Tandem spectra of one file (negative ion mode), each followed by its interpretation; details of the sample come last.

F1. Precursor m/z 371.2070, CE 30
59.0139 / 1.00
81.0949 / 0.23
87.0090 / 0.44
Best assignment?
Ion formula C19H31O7-; adduct and structure open. Estimated probability 0.96. Elutes at 11.0 min.
Annotated peaks: 87.0090: C3H3O3- | 59.0139: C2H3O2-

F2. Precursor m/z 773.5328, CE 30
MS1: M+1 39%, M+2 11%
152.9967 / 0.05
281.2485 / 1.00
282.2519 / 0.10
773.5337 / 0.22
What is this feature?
Lipid: PG 18:1_18:1 (C42H79O10P, [M-H]-). Elutes at 10.9 min.
Annotated peaks: 773.5337: C42H78O10P- precursor | 281.2485: C18H33O2- | 152.9967: C3H6O5P-

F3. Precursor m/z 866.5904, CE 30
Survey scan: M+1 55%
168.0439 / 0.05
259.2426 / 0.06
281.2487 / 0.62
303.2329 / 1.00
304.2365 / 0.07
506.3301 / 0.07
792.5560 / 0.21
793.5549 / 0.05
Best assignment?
Lipid: PC 18:1_20:4 (C46H82NO8P, [M+CH3COO]-). Elutes at 11.0 min.
Annotated peaks: 792.5560: C45H79NO8P- loss of C3H6O2 | 303.2329: C20H31O2- | 281.2487: C18H33O2- | 259.2426: C19H31- | 168.0439: C4H11NO4P-

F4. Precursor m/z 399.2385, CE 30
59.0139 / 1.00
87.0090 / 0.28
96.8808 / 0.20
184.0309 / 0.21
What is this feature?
Ion formula C21H35O7-; adduct and structure open. Estimated probability 0.95. Elutes at 10.9 min.
Annotated peaks: 87.0090: C3H3O3- | 59.0139: C2H3O2-

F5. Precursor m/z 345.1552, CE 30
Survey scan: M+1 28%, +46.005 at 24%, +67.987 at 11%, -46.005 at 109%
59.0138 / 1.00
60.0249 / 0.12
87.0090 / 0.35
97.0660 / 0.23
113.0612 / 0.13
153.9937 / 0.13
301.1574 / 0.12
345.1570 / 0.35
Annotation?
Ion formula probably C16H25O8-. Estimated probability 0.81. Elutes at 11.0 min.
Annotated peaks: 345.1570: C16H25O8- precursor | 113.0612: C6H9O2- | 97.0660: C6H9O- | 87.0090: C3H3O3- | 59.0138: C2H3O2-

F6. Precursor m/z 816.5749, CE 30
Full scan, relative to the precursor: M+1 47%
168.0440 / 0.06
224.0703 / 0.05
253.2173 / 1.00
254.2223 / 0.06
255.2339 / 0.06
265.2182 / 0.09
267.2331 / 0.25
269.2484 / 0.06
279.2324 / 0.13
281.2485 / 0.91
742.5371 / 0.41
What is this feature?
Lipid: PC 16:1_18:1 (C42H80NO8P, [M+CH3COO]-). Elutes at 10.9 min.
Annotated peaks: 742.5371: C41H77NO8P- loss of C3H6O2 | 281.2485: C18H33O2- | 279.2324: C18H31O2- | 269.2484: C17H33O2- | 267.2331: C17H31O2- | 265.2182: C17H29O2- | 255.2339: C16H31O2- | 253.2173: C16H29O2- | 224.0703: C7H15NO5P- | 168.0440: C4H11NO4P-

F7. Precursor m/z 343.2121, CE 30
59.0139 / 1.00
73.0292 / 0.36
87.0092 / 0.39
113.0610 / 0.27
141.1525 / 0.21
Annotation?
Ion formula C18H31O6-; adduct and structure open. Estimated probability 0.99. Elutes at 11.0 min.
Annotated peaks: 113.0610: C6H9O2- | 87.0092: C3H3O3- | 73.0292: C3H5O2- | 59.0139: C2H3O2-

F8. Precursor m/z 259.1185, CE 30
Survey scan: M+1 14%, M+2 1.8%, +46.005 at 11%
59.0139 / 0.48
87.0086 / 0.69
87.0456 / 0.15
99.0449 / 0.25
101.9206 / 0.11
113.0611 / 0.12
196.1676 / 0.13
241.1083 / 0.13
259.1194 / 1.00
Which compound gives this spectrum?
Ion formula C12H19O6-; adduct and structure open. Estimated probability 0.99. Elutes at 10.9 min.
Annotated peaks: 259.1194: C12H19O6- precursor | 241.1083: C12H17O5- loss of H2O | 113.0611: C6H9O2- | 99.0449: C5H7O2- | 87.0456: C4H7O2- | 87.0086: C3H3O3- | 59.0139: C2H3O2-

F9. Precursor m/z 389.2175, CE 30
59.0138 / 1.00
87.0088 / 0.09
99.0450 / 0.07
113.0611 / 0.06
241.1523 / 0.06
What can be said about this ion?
Ion formula C19H33O8-; adduct and structure open. Estimated probability 0.95. Elutes at 11.0 min.
Annotated peaks: 113.0611: C6H9O2- | 99.0450: C5H7O2- | 87.0088: C3H3O3- | 59.0138: C2H3O2-

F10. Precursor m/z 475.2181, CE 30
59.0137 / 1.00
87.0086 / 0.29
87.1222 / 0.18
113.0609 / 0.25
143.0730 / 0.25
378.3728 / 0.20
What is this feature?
Ion formula C22H35O11-; adduct and structure open. This ion alone may not settle the call. Estimated probability 0.93. Elutes at 10.9 min.
Annotated peaks: 113.0609: C6H9O2- | 87.0086: C3H3O3- | 59.0137: C2H3O2-

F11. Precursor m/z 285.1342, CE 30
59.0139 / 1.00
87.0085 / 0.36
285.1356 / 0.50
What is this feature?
Ion formula C14H21O6-; adduct and structure open. Estimated probability 0.98. Elutes at 11.0 min.
Annotated peaks: 285.1356: C14H21O6- precursor | 87.0085: C3H3O3- | 59.0139: C2H3O2-

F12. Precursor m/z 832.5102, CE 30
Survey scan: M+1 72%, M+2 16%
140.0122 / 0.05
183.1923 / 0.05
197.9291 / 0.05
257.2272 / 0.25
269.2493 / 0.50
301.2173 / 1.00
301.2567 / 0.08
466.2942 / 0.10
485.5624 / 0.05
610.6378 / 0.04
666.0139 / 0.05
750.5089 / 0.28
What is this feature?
No confident match or formula. Elutes at 10.9 min.

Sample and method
Species: Caenorhabditis elegans
Instrument: Thermo Orbitrap ID-X Tribrid
Medium: NGM plates with OP50, 51 mM NaCl
Method: negative mode lipidomics, C18
Material: whole worms (day 1 adults)
Time: day 1 adult
Genotype: osm-8(dr170) mutant
This injection: sample source: C.Elegans tissue
Study: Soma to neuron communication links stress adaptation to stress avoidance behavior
